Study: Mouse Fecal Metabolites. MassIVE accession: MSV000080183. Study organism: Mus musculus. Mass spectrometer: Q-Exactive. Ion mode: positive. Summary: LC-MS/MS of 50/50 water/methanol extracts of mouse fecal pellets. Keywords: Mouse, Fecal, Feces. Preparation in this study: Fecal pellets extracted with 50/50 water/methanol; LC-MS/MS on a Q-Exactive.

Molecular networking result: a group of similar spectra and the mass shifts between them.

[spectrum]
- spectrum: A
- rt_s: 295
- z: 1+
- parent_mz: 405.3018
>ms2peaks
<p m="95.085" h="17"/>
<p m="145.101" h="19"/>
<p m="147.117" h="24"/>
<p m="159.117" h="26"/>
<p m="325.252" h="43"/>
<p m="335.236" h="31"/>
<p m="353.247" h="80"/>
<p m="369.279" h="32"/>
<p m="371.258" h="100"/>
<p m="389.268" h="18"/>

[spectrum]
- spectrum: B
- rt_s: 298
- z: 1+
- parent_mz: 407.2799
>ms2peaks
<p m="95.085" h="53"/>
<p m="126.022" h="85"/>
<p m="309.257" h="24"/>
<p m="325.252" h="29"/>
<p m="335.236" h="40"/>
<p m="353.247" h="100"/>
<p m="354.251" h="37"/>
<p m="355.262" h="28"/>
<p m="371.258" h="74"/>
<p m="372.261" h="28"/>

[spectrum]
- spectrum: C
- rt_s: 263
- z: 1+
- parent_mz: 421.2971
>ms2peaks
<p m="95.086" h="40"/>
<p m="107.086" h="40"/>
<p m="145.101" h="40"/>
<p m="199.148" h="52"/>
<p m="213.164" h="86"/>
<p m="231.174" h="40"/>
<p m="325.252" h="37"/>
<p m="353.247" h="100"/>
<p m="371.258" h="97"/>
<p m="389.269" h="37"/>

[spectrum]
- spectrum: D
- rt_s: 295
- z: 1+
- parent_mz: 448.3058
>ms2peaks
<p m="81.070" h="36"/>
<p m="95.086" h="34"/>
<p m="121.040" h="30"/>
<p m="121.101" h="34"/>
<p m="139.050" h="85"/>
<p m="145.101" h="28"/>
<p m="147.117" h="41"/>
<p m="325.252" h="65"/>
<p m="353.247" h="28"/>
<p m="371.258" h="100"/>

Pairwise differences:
C vs A: delta m/z 15.995, +O
B vs A: delta m/z 1.978, +O -CH2
D vs A: delta m/z 43.004, +CHNO

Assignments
C: Level 3: C25H40O5 | [M+H]+ | COC(=O)CCC(C)C1CCC2C3C(O)CC4CC(O)CCC4(C)C3CC(=O)C12C or isomer
A: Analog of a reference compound (CC(CCC(=O)O)C1CCC2C3C(=O)C(O)C4CC(O)CCC4(C)C3CCC12C); mass difference -1.9793, +CH2 -O. Formula C25H40O4, [M+H]+. The formula is firmer than the structure.
B: Ion C24H39O5+, likely [M+H]+ of C24H38O5; structure open. Likely class: Steroids and steroid derivatives.
D: Ion formula C26H42NO5+; adduct and structure open. Likely class: Steroids and steroid derivatives.
